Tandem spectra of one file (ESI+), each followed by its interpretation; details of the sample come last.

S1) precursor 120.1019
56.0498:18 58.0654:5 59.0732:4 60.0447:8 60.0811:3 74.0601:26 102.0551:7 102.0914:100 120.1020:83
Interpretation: Main product ions: 102.0914 C5H12NO+, 74.0601 C3H8NO+, 60.0447 C2H6NO+, 56.0498 C3H6N+. Composition C5H14NO2+; not identified further. Estimated probability 0.99. Retention 17 s.

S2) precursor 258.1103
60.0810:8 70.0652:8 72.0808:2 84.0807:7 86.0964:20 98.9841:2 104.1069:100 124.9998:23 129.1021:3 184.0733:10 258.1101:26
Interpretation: No annotation. Retention 39 s.

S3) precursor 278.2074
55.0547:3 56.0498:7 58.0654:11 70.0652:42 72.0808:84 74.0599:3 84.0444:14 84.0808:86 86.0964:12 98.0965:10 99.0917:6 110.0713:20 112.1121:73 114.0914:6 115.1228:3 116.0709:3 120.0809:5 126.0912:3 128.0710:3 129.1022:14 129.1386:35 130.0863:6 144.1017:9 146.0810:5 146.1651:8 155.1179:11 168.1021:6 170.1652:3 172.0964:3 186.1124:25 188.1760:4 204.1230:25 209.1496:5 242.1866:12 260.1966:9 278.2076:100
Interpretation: Main product ions: 84.0808 C5H10N+, 72.0808 C4H10N+. C12H28N3O4+; most likely C12H27N3O4 as [M+H]+. No structure assigned. Estimated probability 0.92. Retention 44 s.

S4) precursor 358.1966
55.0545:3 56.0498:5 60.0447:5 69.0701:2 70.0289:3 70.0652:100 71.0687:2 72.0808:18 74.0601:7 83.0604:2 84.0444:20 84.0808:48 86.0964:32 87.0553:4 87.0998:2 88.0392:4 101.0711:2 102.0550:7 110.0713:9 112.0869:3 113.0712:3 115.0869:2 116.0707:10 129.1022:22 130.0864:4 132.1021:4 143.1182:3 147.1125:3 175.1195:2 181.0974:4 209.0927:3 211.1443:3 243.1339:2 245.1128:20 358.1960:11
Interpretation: Fragments: 129.1022 C6H13N2O+, 86.0964 C5H12N+, 84.0808 C5H10N+, 70.0652 C4H8N+. C16H28N3O6+; most likely C16H27N3O6 as [M+H]+. No structure assigned. Estimated probability 0.93. Retention 118 s.

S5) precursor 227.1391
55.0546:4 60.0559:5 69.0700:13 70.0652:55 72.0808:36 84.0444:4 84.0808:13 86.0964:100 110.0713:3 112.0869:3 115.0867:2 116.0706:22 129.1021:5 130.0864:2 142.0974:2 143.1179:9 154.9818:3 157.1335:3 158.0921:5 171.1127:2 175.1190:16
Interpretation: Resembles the [M+H]+ spectrum of Pro-ile (CCC(C)C(NC(=O)C1CCCN1)C(=O)O, m/z 229.1547); the precursor differs by -H2. So [M+H]+ of C11H18N2O3. Treat the relationship as a lead only. Retention 120 s.

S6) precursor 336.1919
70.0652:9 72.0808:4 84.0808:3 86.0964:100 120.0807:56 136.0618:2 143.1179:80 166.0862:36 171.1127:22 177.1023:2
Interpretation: Assigned ions: 143.1179 C7H15N2O+, 86.0964 C5H12N+. C17H26N3O4+; most likely C17H25N3O4 as [M+H]+. No structure assigned. Estimated probability 0.98. Retention 140 s.
Chance of each structure for C17H25N3O4 [M+H]+: Gly-Leu-Phe, CC(C)CC(NC(=O)CN)C(=O)NC(Cc1ccccc1)C(=O)O: 20%; Leu-Gly-Phe, CC(C)CC(N)C(=O)NCC(=O)NC(Cc1ccccc1)C(=O)O: 5%; Val-Ala-Phe, CC(NC(=O)C(N)C(C)C)C(=O)NC(Cc1ccccc1)C(=O)O: 4%; something else: 71%

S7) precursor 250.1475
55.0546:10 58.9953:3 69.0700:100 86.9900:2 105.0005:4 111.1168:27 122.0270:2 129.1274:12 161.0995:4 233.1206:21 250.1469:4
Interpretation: Main product ions: 233.1206 C11H21O3S+, 129.1274 C8H17O+, 111.1168 C8H15+, 69.0700 C5H9+. Composition C11H24NO3S+; not identified further. Estimated probability 1.00. Retention 141 s.

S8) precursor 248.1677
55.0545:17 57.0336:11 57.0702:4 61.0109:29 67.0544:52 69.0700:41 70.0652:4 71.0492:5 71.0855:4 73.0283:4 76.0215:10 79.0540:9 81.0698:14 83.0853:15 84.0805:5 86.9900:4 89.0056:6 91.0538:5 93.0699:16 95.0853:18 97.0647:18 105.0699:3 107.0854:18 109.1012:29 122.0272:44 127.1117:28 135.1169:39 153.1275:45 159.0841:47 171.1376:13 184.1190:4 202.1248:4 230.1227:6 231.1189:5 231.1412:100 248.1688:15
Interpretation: Composition C12H26NO2S+; not identified further. Estimated probability 0.92. Retention 153 s.

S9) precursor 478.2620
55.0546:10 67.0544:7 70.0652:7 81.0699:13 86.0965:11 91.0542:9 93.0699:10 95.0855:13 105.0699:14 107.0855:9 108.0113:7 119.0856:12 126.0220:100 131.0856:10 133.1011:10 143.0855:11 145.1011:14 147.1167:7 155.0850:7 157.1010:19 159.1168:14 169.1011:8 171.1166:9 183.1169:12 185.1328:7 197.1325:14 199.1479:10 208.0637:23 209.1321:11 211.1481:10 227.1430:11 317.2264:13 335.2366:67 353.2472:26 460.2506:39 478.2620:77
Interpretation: Main product ions: 335.2366 C24H31O+, 126.0220 C2H8NO3S+. Composition C26H40NO5S+; not identified further. Estimated probability 0.99. Retention 154 s.

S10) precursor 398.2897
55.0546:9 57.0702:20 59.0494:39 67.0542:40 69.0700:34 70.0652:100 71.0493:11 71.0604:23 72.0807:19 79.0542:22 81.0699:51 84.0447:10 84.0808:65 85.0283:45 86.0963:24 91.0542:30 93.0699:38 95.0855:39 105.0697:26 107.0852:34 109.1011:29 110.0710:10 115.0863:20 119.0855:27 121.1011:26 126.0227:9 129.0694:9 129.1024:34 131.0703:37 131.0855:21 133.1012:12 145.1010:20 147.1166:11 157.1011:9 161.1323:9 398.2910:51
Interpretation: Fragments: 85.0283 C4H5O2+, 84.0808 C5H10N+, 81.0699 C6H9+, 70.0652 C4H8N+. Level 3: CAR 15:2;O | C22H39NO5 | [M+H]+. Only the carbons, unsaturation and extra oxygens of the chain are known. Retention 160 s.

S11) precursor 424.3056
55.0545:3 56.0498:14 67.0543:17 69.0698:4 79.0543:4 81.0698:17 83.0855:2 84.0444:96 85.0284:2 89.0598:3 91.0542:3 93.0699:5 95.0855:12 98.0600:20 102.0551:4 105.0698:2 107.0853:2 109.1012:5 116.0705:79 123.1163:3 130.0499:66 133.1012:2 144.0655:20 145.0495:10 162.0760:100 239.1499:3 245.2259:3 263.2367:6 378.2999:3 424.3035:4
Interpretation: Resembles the [M+H]+ spectrum of FA 19:2 amide of aminoadipate (m/z 438.3214); the precursor differs by -CH2. Formula C24H41NO5, [M+H]+. The link is tentative. Retention 189 s.

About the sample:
Sample origin: Mus musculus
MS platform: Q Exactive
Run details: health: Chagas disease; distance from anus: 35 cm; method: C8 reverse phase, positive mode, Q Exactive ddMS2; setting: jejunum; treatment: Trypanosoma cruzi infection; material: small intestine tissue; time: 89 days post infection
Title: Mice GIMap Small-Intestine Positive
